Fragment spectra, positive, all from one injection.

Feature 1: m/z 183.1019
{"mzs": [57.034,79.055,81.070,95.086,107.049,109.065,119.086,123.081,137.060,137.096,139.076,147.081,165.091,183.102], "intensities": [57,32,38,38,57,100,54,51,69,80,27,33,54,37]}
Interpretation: C10H15O3+; most likely C10H14O3 as [M+H]+. No structure assigned. RT 1.9 min.
Assigned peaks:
  183.102 precursor
  165.091 C10H13O2+ (loss of H2O)
  147.081 C10H11O+ (loss of 2 H2O)
  139.076 C8H11O2+ (loss of C2H4O)
  137.096 C9H13O+ (loss of CH2O2)
  137.060 C8H9O2+ (loss of C2H6O)
  123.081 C8H11O+ (loss of C2H4O2)
  119.086 C9H11+ (loss of CH2O2 + H2O)
  109.065 C7H9O+ (loss of C3H6O2)
  107.049 C7H7O+ (loss of C3H8O2)
  95.086 C7H11+ (loss of C3H4O3)
  81.070 C6H9+
  79.055 C6H7+
  57.034 C3H5O+

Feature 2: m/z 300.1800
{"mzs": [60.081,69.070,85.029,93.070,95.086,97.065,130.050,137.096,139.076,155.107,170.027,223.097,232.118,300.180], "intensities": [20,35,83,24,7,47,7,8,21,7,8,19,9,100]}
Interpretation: [M+H]+ of CAR 8:2;O, C15H25NO5 (rule-based lipid annotation). RT 1.9 min.
Assigned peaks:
  300.180 precursor
  232.118 C10H18NO5+ (loss of C5H8)
  223.097 C12H15O4+ (loss of C3H11NO)
  155.107 C9H15O2+
  139.076 C8H11O2+
  137.096 C9H13O+
  130.050 C5H8NO3+
  97.065 C6H9O+
  95.086 C7H11+
  93.070 C7H9+
  85.029 C4H5O2+
  69.070 C5H9+
  60.081 C3H10N+

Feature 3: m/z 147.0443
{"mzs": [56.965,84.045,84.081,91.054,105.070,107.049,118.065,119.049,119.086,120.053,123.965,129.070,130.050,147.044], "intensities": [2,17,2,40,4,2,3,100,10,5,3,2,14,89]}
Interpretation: The ion is C9H7O2+. RT 1.9 min.
Assigned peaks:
  147.044 precursor
  119.049 C8H7O+ (loss of CO)
  91.054 C7H7+ (loss of C2O2)

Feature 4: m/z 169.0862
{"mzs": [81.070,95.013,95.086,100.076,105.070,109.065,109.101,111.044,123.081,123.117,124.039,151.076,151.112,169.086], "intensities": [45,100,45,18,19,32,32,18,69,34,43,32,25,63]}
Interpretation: C9H13O3+; most likely C9H12O3 as [M+H]+. No structure assigned. RT 1.9 min.
Assigned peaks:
  169.086 precursor
  151.076 C9H11O2+ (loss of H2O)
  123.081 C8H11O+ (loss of CH2O2)
  111.044 C6H7O2+ (loss of C3H6O)
  109.065 C7H9O+ (loss of C2H4O2)
  105.070 C8H9+ (loss of CH2O2 + H2O)
  95.086 C7H11+ (loss of C2H2O3)
  95.013 C5H3O2+ (loss of C4H10O)
  81.070 C6H9+ (loss of C3H4O3)

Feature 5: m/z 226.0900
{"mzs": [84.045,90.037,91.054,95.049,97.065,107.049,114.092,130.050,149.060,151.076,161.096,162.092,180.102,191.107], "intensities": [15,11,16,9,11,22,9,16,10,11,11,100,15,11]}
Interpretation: C11H16NO2S+; most likely C11H15NO2S as [M+H]+. No structure assigned. Likely class: Benzene and substituted derivatives. RT 1.9 min.
Assigned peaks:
  180.102 C10H14NO2+ (loss of CH2S)
  162.092 C10H12NO+ (loss of CH4OS)
  161.096 C11H13O+ (loss of H3NOS)
  151.076 C9H11O2+ (loss of C2H5NS)
  149.060 C9H9O2+ (loss of C2H7NS)
  114.092 C6H12NO+
  107.049 C7H7O+
  97.065 C6H9O+
  95.049 C6H7O+
  91.054 C7H7+
  90.037 C3H8NS+
  84.045 C4H6NO+
Structure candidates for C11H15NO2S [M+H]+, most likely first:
  CS(=O)CCNC(=O)Cc1ccccc1 (in silico) 0.17
  something else 0.83

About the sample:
Sample origin: Homo sapiens
Mass spectrometer: Q Exactive
Preparation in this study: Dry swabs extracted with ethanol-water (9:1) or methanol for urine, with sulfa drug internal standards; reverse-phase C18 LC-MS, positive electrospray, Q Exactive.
Clinical group: healthy
Material: urine
Extract: methanol
Method: C18 positive ESI, Q Exactive
Data set: Amerindians UrbanizationGradient
